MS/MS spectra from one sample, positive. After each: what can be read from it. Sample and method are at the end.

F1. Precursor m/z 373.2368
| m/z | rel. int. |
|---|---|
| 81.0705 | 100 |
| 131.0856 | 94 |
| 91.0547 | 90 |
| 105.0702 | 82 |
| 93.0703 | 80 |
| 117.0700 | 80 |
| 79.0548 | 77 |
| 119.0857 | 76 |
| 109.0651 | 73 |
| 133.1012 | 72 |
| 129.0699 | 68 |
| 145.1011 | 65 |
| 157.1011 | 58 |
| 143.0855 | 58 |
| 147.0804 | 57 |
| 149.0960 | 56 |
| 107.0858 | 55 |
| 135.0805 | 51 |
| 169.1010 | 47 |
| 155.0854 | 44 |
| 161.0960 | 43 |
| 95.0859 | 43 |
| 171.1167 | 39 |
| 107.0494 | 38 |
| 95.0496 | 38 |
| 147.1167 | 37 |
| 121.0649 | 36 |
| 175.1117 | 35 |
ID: C23H32O4, [M+H]+: Prorenoate or an isomer (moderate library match). CC12CCC(=O)C=C1C1CC1C1C2CCC2(C)C1CCC2(O)CCC(=O)O. Compound class: Steroids and steroid derivatives. It comes off at 10.0 min.
Peaks: 79.0548 = C6H7+ | 81.0705 = C6H9+ | 91.0547 = C7H7+ | 93.0703 = C7H9+ | 95.0859 = C7H11+ | 105.0702 = C8H9+ | 107.0858 = C8H11+ | 109.0651 = C7H9O+ | 117.0700 = C9H9+ | 119.0857 = C9H11+ | 121.0649 = C8H9O+ | 129.0699 = C10H9+ | 131.0856 = C10H11+ | 133.1012 = C10H13+ | 135.0805 = C9H11O+ | 143.0855 = C11H11+ | 145.1011 = C11H13+ | 147.1167 = C11H15+ | 149.0960 = C10H13O+ | 155.0854 = C12H11+ | 157.1011 = C12H13+ | 161.0960 = C11H13O+ | 169.1010 = C13H13+ | 171.1167 = C13H15+

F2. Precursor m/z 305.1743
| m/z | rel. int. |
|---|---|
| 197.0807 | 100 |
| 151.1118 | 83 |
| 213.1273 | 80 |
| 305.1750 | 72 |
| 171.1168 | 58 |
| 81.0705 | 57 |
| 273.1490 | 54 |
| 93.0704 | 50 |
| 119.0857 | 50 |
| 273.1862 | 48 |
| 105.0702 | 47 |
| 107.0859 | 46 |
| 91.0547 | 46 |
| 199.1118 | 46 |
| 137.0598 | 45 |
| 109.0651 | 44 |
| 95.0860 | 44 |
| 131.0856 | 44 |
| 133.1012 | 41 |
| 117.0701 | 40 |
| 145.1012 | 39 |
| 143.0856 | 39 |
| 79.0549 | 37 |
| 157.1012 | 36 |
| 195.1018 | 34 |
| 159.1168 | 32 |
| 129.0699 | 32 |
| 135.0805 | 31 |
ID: Ion formula C18H25O4+; adduct and structure open. It comes off at 10.0 min.
Peaks: 79.0549 = C6H7+ | 81.0705 = C6H9+ | 91.0547 = C7H7+ | 93.0704 = C7H9+ | 95.0860 = C7H11+ | 105.0702 = C8H9+ | 107.0859 = C8H11+ | 109.0651 = C7H9O+ | 117.0701 = C9H9+ | 119.0857 = C9H11+ | 129.0699 = C10H9+ | 131.0856 = C10H11+ | 133.1012 = C10H13+ | 135.0805 = C9H11O+ | 137.0598 = C8H9O2+ | 143.0856 = C11H11+ | 145.1012 = C11H13+ | 151.1118 = C10H15O+ | 157.1012 = C12H13+ | 159.1168 = C12H15+ | 171.1168 = C13H15+ | 195.1018 = C11H15O3+ | 197.0807 = C10H13O4+ | 199.1118 = C14H15O+ | 213.1273 = C15H17O+ loss of C3H8O3 | 273.1490 = C17H21O3+ loss of CH4O | 305.1750 = precursor

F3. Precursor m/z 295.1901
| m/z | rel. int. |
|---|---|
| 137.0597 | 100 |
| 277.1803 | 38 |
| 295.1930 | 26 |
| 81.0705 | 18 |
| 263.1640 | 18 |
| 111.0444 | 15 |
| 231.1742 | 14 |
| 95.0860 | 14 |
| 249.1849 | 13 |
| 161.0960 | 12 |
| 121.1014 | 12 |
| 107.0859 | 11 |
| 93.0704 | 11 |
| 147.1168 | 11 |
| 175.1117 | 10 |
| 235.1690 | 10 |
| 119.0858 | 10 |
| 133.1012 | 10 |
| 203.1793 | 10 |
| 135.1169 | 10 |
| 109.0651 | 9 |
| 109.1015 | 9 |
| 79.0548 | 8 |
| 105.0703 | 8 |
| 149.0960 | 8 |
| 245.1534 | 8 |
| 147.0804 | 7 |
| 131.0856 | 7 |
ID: Ion formula C17H27O4+; adduct and structure open. It comes off at 10.0 min.
Peaks: 79.0548 = C6H7+ | 81.0705 = C6H9+ | 93.0704 = C7H9+ | 95.0860 = C7H11+ | 105.0703 = C8H9+ | 107.0859 = C8H11+ | 109.0651 = C7H9O+ | 109.1015 = C8H13+ | 111.0444 = C6H7O2+ | 119.0858 = C9H11+ | 121.1014 = C9H13+ | 131.0856 = C10H11+ | 133.1012 = C10H13+ | 135.1169 = C10H15+ | 137.0597 = C8H9O2+ | 147.0804 = C10H11O+ | 147.1168 = C11H15+ | 149.0960 = C10H13O+ | 161.0960 = C11H13O+ | 175.1117 = C12H15O+ | 203.1793 = C15H23+ loss of C2H4O4 | 231.1742 = C16H23O+ loss of CH2O2 + H2O | 235.1690 = C15H23O2+ loss of C2H4O2 | 245.1534 = C16H21O2+ loss of CH6O2 | 249.1849 = C16H25O2+ loss of CH2O2 | 263.1640 = C16H23O3+ loss of CH4O | 277.1803 = C17H25O3+ loss of H2O | 295.1930 = precursor

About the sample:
Source given for the study: environmental samples
Mass spectrometer: Q Exactive
Run details: material: seawater dissolved organic matter; extract: PPL solid-phase extraction
Dataset: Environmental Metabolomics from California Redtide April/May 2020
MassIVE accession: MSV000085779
